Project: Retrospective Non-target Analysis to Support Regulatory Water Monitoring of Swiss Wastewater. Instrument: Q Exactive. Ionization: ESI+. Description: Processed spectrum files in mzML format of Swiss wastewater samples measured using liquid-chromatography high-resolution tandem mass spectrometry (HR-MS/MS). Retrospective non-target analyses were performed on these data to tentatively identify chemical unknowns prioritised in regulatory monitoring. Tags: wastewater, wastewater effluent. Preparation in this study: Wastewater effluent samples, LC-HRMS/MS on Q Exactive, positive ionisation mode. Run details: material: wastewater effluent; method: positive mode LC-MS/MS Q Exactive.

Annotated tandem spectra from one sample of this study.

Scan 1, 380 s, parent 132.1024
62.061 = 81 <C2H8NO+>; 70.065 = 68 <C4H8N+>; 72.045 = 57 <C3H6NO+>; 86.060 = 47 <C4H8NO+>; 86.097 = 410 <C5H12N+>; 87.959 = 45; 88.076 = 79 <C4H10NO+>; 90.055 = 104 <C3H8NO2+>; 100.076 = 1000 <C5H10NO+>; 104.020 = 37; 114.055 = 42; 114.092 = 190 <C6H12NO+>; 115.076 = 72 <C6H11O2+>; 132.102 = 486 <C6H14NO2+ (precursor)>
ID: Composition C6H14NO2+; not identified further. Confidence 1.00.

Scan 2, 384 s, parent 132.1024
62.060 = 81 <C2H8NO+>; 70.065 = 87 <C4H8N+>; 72.045 = 42 <C3H6NO+>; 86.060 = 47 <C4H8NO+>; 86.097 = 373 <C5H12N+>; 87.959 = 47; 88.076 = 96 <C4H10NO+>; 90.055 = 84 <C3H8NO2+>; 100.076 = 1000 <C5H10NO+>; 104.019 = 41; 114.055 = 39; 114.092 = 154 <C6H12NO+>; 115.076 = 43 <C6H11O2+>; 132.102 = 434 <C6H14NO2+ (precursor)>
ID: Ion C6H14NO2+, likely [M+H]+ of C6H13NO2; structure open. Confidence 0.99.
Ranked candidates for C6H13NO2 [M+H]+: Leucine, CC(C)CC(N)C(=O)O, p=0.13 | NAE 4:0, CCCC(=O)NCCO, p=0.05 | N-(2-hydroxyethyl)-2-methylpropanamide, CC(C)C(=O)NCCO, p=0.03 | not listed, p=0.79

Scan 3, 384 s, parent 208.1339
59.050 = 386 <C3H7O+>; 87.044 = 56 <C4H7O2+>; 91.055 = 155 <C7H7+>; 92.058 = 53; 117.055 = 264; 118.050 = 69; 138.092 = 460 <C8H12NO+>; 150.055 = 52 <C8H8NO2+>; 164.071 = 185 <C9H10NO2+>; 166.002 = 70; 166.087 = 1000 <C9H12NO2+>; 168.066 = 65; 192.067 = 140; 192.103 = 143 <C11H14NO2+>
ID: Composition C12H18NO2+; not identified further. Confidence 0.97.

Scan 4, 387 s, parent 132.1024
62.060 = 95 <C2H8NO+>; 70.065 = 70 <C4H8N+>; 72.045 = 40 <C3H6NO+>; 72.081 = 48 <C4H10N+>; 86.060 = 49 <C4H8NO+>; 86.097 = 369 <C5H12N+>; 87.959 = 46; 88.076 = 75 <C4H10NO+>; 90.055 = 90 <C3H8NO2+>; 100.076 = 1000 <C5H10NO+>; 114.055 = 50; 114.092 = 176 <C6H12NO+>; 115.076 = 41 <C6H11O2+>; 132.102 = 598 <C6H14NO2+ (precursor)>
ID: Ion C6H14NO2+, likely [M+H]+ of C6H13NO2; structure open. Confidence 0.99.
Ranked candidates for C6H13NO2 [M+H]+: Leucine, CC(C)CC(N)C(=O)O, p=0.13 | NAE 4:0, CCCC(=O)NCCO, p=0.05 | N-(2-hydroxyethyl)-2-methylpropanamide, CC(C)C(=O)NCCO, p=0.03 | not listed, p=0.79

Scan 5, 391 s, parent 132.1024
62.060 = 55 <C2H8NO+>; 70.065 = 75 <C4H8N+>; 72.045 = 58 <C3H6NO+>; 72.081 = 101 <C4H10N+>; 86.097 = 387 <C5H12N+>; 87.959 = 47; 88.076 = 107 <C4H10NO+>; 90.055 = 106 <C3H8NO2+>; 90.092 = 49 <C4H12NO+>; 100.076 = 1000 <C5H10NO+>; 104.020 = 49; 114.092 = 214 <C6H12NO+>; 115.076 = 42 <C6H11O2+>; 132.102 = 467 <C6H14NO2+ (precursor)>
ID: Ion C6H14NO2+, likely [M+H]+ of C6H13NO2; structure open. Confidence 0.99.
Ranked candidates for C6H13NO2 [M+H]+: Leucine, CC(C)CC(N)C(=O)O, p=0.13 | NAE 4:0, CCCC(=O)NCCO, p=0.05 | N-(2-hydroxyethyl)-2-methylpropanamide, CC(C)C(=O)NCCO, p=0.03 | not listed, p=0.79

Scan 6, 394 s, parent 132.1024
62.060 = 75 <C2H8NO+>; 70.065 = 67 <C4H8N+>; 72.045 = 38; 72.081 = 46 <C4H10N+>; 86.097 = 383 <C5H12N+>; 87.959 = 36; 88.076 = 40; 90.055 = 96 <C3H8NO2+>; 100.076 = 1000 <C5H10NO+>; 104.020 = 40; 114.055 = 53; 114.092 = 139 <C6H12NO+>; 115.076 = 70 <C6H11O2+>; 132.102 = 418 <C6H14NO2+ (precursor)>
ID: Ion C6H14NO2+, likely [M+H]+ of C6H13NO2; structure open. Confidence 0.99.
Ranked candidates for C6H13NO2 [M+H]+: Leucine, CC(C)CC(N)C(=O)O, p=0.13 | NAE 4:0, CCCC(=O)NCCO, p=0.05 | N-(2-hydroxyethyl)-2-methylpropanamide, CC(C)C(=O)NCCO, p=0.03 | not listed, p=0.79

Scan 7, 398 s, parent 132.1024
62.060 = 87 <C2H8NO+>; 70.065 = 66 <C4H8N+>; 72.045 = 58 <C3H6NO+>; 72.081 = 43 <C4H10N+>; 86.060 = 40 <C4H8NO+>; 86.097 = 337 <C5H12N+>; 87.959 = 55; 88.076 = 65 <C4H10NO+>; 90.055 = 93 <C3H8NO2+>; 100.076 = 1000 <C5H10NO+>; 114.055 = 55; 114.092 = 154 <C6H12NO+>; 115.076 = 61 <C6H11O2+>; 132.102 = 458 <C6H14NO2+ (precursor)>
ID: Ion C6H14NO2+, likely [M+H]+ of C6H13NO2; structure open. Confidence 0.99.
Ranked candidates for C6H13NO2 [M+H]+: Leucine, CC(C)CC(N)C(=O)O, p=0.13 | NAE 4:0, CCCC(=O)NCCO, p=0.05 | N-(2-hydroxyethyl)-2-methylpropanamide, CC(C)C(=O)NCCO, p=0.03 | not listed, p=0.79

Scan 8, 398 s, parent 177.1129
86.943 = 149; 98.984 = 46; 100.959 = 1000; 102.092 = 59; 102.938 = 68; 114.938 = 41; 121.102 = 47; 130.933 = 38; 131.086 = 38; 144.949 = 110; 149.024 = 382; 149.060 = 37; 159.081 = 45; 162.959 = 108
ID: Unassigned.

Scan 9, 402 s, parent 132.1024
62.060 = 68 <C2H8NO+>; 70.066 = 69 <C4H8N+>; 72.045 = 44 <C3H6NO+>; 86.097 = 387 <C5H12N+>; 87.960 = 56; 88.076 = 66 <C4H10NO+>; 90.055 = 91 <C3H8NO2+>; 100.076 = 1000 <C5H10NO+>; 104.020 = 44; 114.055 = 60; 114.092 = 152 <C6H12NO+>; 115.076 = 79 <C6H11O2+>; 115.095 = 49; 132.102 = 466 <C6H14NO2+ (precursor)>
ID: Ion C6H14NO2+, likely [M+H]+ of C6H13NO2; structure open. Confidence 0.99.
Ranked candidates for C6H13NO2 [M+H]+: Leucine, CC(C)CC(N)C(=O)O, p=0.13 | NAE 4:0, CCCC(=O)NCCO, p=0.05 | N-(2-hydroxyethyl)-2-methylpropanamide, CC(C)C(=O)NCCO, p=0.03 | not listed, p=0.79

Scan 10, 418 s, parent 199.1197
69.070 = 112 <C5H9+>; 72.045 = 33; 74.097 = 595 <C4H12N+>; 83.086 = 60 <C6H11+>; 85.076 = 228 <C4H9N2+>; 100.076 = 1000 <C5H10NO+>; 107.086 = 51; 109.076 = 528 <C6H9N2+>; 111.117 = 65; 139.075 = 36; 139.087 = 57 <C7H11N2O+>; 142.098 = 709 <C6H12N3O+>; 163.087 = 43; 181.098 = 123
ID: Ion C8H15N4O2+, likely [M+H]+ of C8H14N4O2; structure open. Confidence 0.91.

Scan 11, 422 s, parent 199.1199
69.070 = 125 <C5H9+>; 74.097 = 495 <C4H12N+>; 83.086 = 41 <C6H11+>; 85.076 = 39; 93.070 = 50; 100.076 = 1000 <C5H10NO+>; 107.086 = 37; 109.076 = 72 <C6H9N2+>; 111.117 = 65; 135.081 = 32; 139.076 = 42; 142.098 = 120 <C6H12N3O+>; 153.092 = 33; 181.098 = 44
ID: Ion C8H15N4O2+, likely [M+H]+ of C8H14N4O2; structure open. Confidence 0.93.

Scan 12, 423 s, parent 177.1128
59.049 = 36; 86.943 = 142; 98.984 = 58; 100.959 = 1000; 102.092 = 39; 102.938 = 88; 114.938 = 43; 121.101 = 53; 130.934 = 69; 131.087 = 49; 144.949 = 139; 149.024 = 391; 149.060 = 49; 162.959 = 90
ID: Unassigned.

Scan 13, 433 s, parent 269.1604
57.034 = 475 <C3H5O+>; 59.050 = 101 <C3H7O+>; 89.060 = 116 <C4H9O2+>; 101.060 = 1000 <C5H9O2+>; 136.062 = 33; 145.087 = 83 <C7H13O3+>; 163.097 = 79 <C7H15O4+>
ID: Ion C11H25O7+, likely [M+H]+ of C11H24O7; structure open. Confidence 1.00.
Ranked candidates for C11H24O7 [M+H]+: 1,3-bis[2-(2-hydroxyethoxy)ethoxy]propan-2-ol, OCCOCCOCC(O)COCCOCCO, p=0.21 | 2-[2-[2,3-bis(2-hydroxyethoxy)propoxy]ethoxy]ethanol, OCCOCCOCC(COCCO)OCCO, p=0.09 | 2-[2-[1,3-bis(2-hydroxyethoxy)propan-2-yloxy]ethoxy]ethanol, OCCOCCOC(COCCO)COCCO, p=0.07 | OCCOCCOCC(CO)OCCOCCO (in silico), p=0.03 | not listed, p=0.60

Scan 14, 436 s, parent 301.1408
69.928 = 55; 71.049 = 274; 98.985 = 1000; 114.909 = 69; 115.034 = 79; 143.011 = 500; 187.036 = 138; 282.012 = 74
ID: Unassigned.

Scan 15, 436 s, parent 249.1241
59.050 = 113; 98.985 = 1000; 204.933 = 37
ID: No annotation.

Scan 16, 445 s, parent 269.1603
57.034 = 717 <C3H5O+>; 59.050 = 121 <C3H7O+>; 87.044 = 83 <C4H7O2+>; 89.060 = 515 <C4H9O2+>; 101.060 = 1000 <C5H9O2+>; 136.062 = 37; 145.086 = 186 <C7H13O3+>; 163.097 = 32
ID: Ion C11H25O7+, likely [M+H]+ of C11H24O7; structure open. Confidence 1.00.
Ranked candidates for C11H24O7 [M+H]+: 1,3-bis[2-(2-hydroxyethoxy)ethoxy]propan-2-ol, OCCOCCOCC(O)COCCOCCO, p=0.21 | 2-[2-[2,3-bis(2-hydroxyethoxy)propoxy]ethoxy]ethanol, OCCOCCOCC(COCCO)OCCO, p=0.09 | 2-[2-[1,3-bis(2-hydroxyethoxy)propan-2-yloxy]ethoxy]ethanol, OCCOCCOC(COCCO)COCCO, p=0.07 | OCCOCCOCC(CO)OCCOCCO (in silico), p=0.03 | not listed, p=0.60

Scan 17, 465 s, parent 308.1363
56.050 = 396 <C3H6N+>; 71.049 = 72 <C4H7O+>; 83.061 = 208 <C4H7N2+>; 96.069 = 177; 97.076 = 60 <C5H9N2+>; 98.084 = 157; 125.072 = 111 <C6H9N2O+>; 141.066 = 615 <C6H9N2O2+>; 142.074 = 162; 194.104 = 454 <C8H12N5O+>; 216.114 = 1000 <C12H14N3O+>; 217.122 = 721 <C12H15N3O+•>; 264.146 = 835 <C12H18N5O2+>; 308.137 = 103 <C13H18N5O4+ (precursor)>
ID: Ion C13H18N5O4+; neutral C13H17N5O4, RDBE 8; structure open.

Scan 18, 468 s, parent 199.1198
58.065 = 40; 69.070 = 164 <C5H9+>; 74.097 = 637 <C4H12N+>; 83.086 = 48 <C6H11+>; 93.070 = 40; 100.076 = 1000 <C5H10NO+>; 107.086 = 55; 111.080 = 33; 111.117 = 74; 113.108 = 231 <C6H13N2+>; 135.081 = 46; 139.076 = 52; 153.092 = 34; 155.130 = 86 <C7H15N4+>
ID: Ion C8H15N4O2+, likely [M+H]+ of C8H14N4O2; structure open. Confidence 0.90.

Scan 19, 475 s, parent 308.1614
60.081 = 36 <C3H10N+>; 91.919 = 38; 141.066 = 42 <C6H9N2O2+>; 216.114 = 66 <C12H14N3O+>; 217.122 = 54; 220.122 = 296 <C12H16N2O2+•>; 247.145 = 815 <C14H19N2O2+>; 261.160 = 121; 262.168 = 267; 308.161 = 1000 <C15H22N3O4+ (precursor)>
ID: C15H22N3O4+ fits the precursor and fragments; [M+H]+ of C15H21N3O4. Structure not assigned.

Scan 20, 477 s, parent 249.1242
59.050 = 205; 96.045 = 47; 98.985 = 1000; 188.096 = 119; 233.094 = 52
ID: No annotation.

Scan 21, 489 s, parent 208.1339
58.065 = 86 <C3H8N+>; 91.055 = 379 <C7H7+>; 105.070 = 287 <C8H9+>; 120.056 = 149; 120.081 = 99 <C8H10N+>; 133.066 = 343 <C9H9O+>; 148.076 = 117 <C9H10NO+>; 149.060 = 763 <C9H9O2+>; 151.076 = 1000 <C9H11O2+>; 162.092 = 175 <C10H12NO+>; 163.076 = 130 <C10H11O2+>; 164.005 = 270; 190.086 = 461; 208.134 = 791 <C12H18NO2+ (precursor)>
ID: Composition C12H18NO2+; not identified further. Confidence 0.99.

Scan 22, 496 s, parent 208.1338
91.055 = 265 <C7H7+>; 96.044 = 92 <C5H6NO+>; 99.961 = 109; 105.070 = 296 <C8H9+>; 107.050 = 142 <C7H7O+>; 120.081 = 123 <C8H10N+>; 133.066 = 273 <C9H9O+>; 149.060 = 732 <C9H9O2+>; 151.076 = 865 <C9H11O2+>; 162.092 = 219 <C10H12NO+>; 164.005 = 220; 180.102 = 107 <C10H14NO2+>; 190.086 = 376; 208.135 = 1000 <C12H18NO2+ (precursor)>
ID: Composition C12H18NO2+; not identified further. Confidence 0.99.

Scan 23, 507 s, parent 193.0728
107.024 = 5 <C5H3N2O+>; 134.035 = 5 <C6H4N3O+>; 152.046 = 120 <C6H6N3O2+>; 175.062 = 63 <C8H7N4O+>; 175.153 = 12; 180.041 = 120; 193.073 = 1000 <C8H9N4O2+ (precursor)>
ID: Composition C8H9N4O2+; not identified further. Confidence 0.99.

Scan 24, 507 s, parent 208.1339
91.055 = 158 <C7H7+>; 105.070 = 345 <C8H9+>; 120.081 = 80 <C8H10N+>; 133.066 = 364 <C9H9O+>; 148.076 = 130 <C9H10NO+>; 149.060 = 775 <C9H9O2+>; 149.108 = 180; 151.076 = 1000 <C9H11O2+>; 162.092 = 216 <C10H12NO+>; 163.076 = 79 <C10H11O2+>; 164.006 = 186; 190.087 = 225; 195.052 = 136; 208.135 = 843 <C12H18NO2+ (precursor)>
ID: Composition C12H18NO2+; not identified further. Confidence 0.99.

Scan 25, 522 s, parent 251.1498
59.050 = 1000 <C3H7O+>; 98.985 = 205; 117.055 = 430 <C5H9O3+>
ID: Ion C11H23O6+, likely [M+H]+ of C11H22O6; structure open. Confidence 0.84.

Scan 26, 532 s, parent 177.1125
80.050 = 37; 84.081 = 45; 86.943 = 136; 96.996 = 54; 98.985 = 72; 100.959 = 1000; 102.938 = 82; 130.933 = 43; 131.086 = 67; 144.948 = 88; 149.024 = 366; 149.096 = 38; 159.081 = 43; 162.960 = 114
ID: Not annotated.

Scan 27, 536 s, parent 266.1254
59.050 = 862 <C3H7O+>; 60.053 = 274; 99.044 = 61 <C5H7O2+>; 103.076 = 67 <C5H11O2+>; 117.055 = 100 <C5H9O3+>; 131.071 = 89 <C6H11O3+>; 132.074 = 97; 150.078 = 1000 <C6H8N5+>; 157.049 = 94; 172.211 = 59; 230.119 = 58; 248.128 = 91
ID: Ion C11H16N5O3+, likely [M+H]+ of C11H15N5O3; structure open. Confidence 0.95.
Ranked candidates for C11H15N5O3 [M+H]+: N6-Methyl-deoxyadenosine, CNc1ncnc2c1ncn2C1CC(O)C(CO)O1, p=0.25 | C=C1NC(N)=Nc2c1ncn2C1CC(O)C(CO)O1, p=0.03 | not listed, p=0.72

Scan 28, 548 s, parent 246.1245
56.050 = 90 <C3H6N+>; 83.061 = 377 <C4H7N2+>; 94.066 = 41 <C6H8N+>; 104.050 = 369 <C7H6N+>; 159.092 = 100 <C10H11N2+>; 173.071 = 41 <C10H9N2O+>; 187.087 = 74 <C11H11N2O+ from *c1c(C)n(C)n(-c2ccccc2)c1=O>; 204.114 = 444 <C11H14N3O+>; 213.091 = 32; 228.114 = 1000 <C13H14N3O+>; 246.127 = 34 <C13H16N3O2+ (precursor)>
ID: [M+H]+ of 4-Acetamidoantipyrine (C13H15N3O2); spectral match. n1(-c2ccccc2)c(=O)c(NC(C)=O)c(C)n1C

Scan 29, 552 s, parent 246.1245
56.050 = 110 <C3H6N+>; 83.061 = 416 <C4H7N2+>; 85.076 = 38 <C4H9N2+>; 94.065 = 63 <C6H8N+>; 104.050 = 367 <C7H6N+>; 159.092 = 120 <C10H11N2+>; 173.072 = 47 <C10H9N2O+>; 187.088 = 73 <C11H11N2O+ from *c1c(C)n(C)n(-c2ccccc2)c1=O>; 204.114 = 496 <C11H14N3O+>; 213.090 = 39; 228.067 = 53; 228.113 = 1000 <C13H14N3O+>
ID: Level 2: 4-Acetamidoantipyrine | C13H15N3O2 | [M+H]+ | CC(=O)Nc1c(C)n(C)n(-c2ccccc2)c1=O

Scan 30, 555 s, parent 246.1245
56.050 = 466 <C3H6N+>; 83.061 = 384 <C4H7N2+>; 85.029 = 86; 97.076 = 97; 104.050 = 372 <C7H6N+>; 109.101 = 54; 159.093 = 125 <C10H11N2+>; 164.071 = 136; 173.072 = 81 <C10H9N2O+>; 187.087 = 91 <C11H11N2O+>; 204.114 = 414 <C11H14N3O+>; 218.130 = 188; 228.069 = 120; 228.114 = 1000 <C13H14N3O+>
ID: [M+H]+ of C13H15N3O2. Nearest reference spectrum 4-Acetamidoantipyrine, CC(=O)Nc1c(C)n(C)n(-c2ccccc2)c1=O; the fit is partial, so an isomer is as likely.

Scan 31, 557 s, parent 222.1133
58.065 = 390 <C3H8N+>; 87.044 = 69 <C4H7O2+>; 91.055 = 151 <C7H7+>; 113.954 = 80; 119.050 = 594 <C8H7O+>; 135.045 = 79 <C8H7O2+>; 163.040 = 146 <C9H7O3+>; 163.076 = 144 <C10H11O2+>; 176.107 = 150 <C11H14NO+>; 177.129 = 73; 178.123 = 426 <C11H16NO+>; 204.066 = 62; 204.103 = 153 <C12H14NO2+>; 222.112 = 1000 <C12H16NO3+ (precursor)>
ID: Composition C12H16NO3+; not identified further. Confidence 0.99.

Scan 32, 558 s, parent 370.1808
112.112 = 224 <C7H14N+ from *CC1CCCN1CC>; 120.056 = 54 <C6H6N3+>; 190.109 = 33; 242.049 = 1000 <C10H12NO4S+ from *C(=O)c1cc(S(=O)(=O)CC)c(N)cc1OC>; 370.181 = 281 <C17H28N3O4S+ (precursor)>
ID: Amisulpride, CCN1CCCC1CNC(=O)c1cc(S(=O)(=O)CC)c(N)cc1OC; C17H27N3O4S, [M+H]+. No standard was run. Confidence 0.90.
Ranked candidates for C17H27N3O4S [M+H]+: Amisulpride, CCN1CCCC1CNC(=O)c1cc(S(=O)(=O)CC)c(N)cc1OC, p=0.90 | not listed, p=0.10

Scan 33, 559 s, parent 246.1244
56.050 = 354 <C3H6N+>; 83.061 = 336 <C4H7N2+>; 85.029 = 105; 88.076 = 97; 102.091 = 94; 104.050 = 340 <C7H6N+>; 141.002 = 102; 159.092 = 122 <C10H11N2+>; 187.087 = 100 <C11H11N2O+>; 193.035 = 88; 204.114 = 444 <C11H14N3O+>; 218.130 = 143; 228.074 = 149; 228.114 = 1000 <C13H14N3O+>
ID: Level 3: C13H15N3O2 | [M+H]+ | 4-Acetamidoantipyrine or isomer | CC(=O)Nc1c(C)n(C)n(-c2ccccc2)c1=O
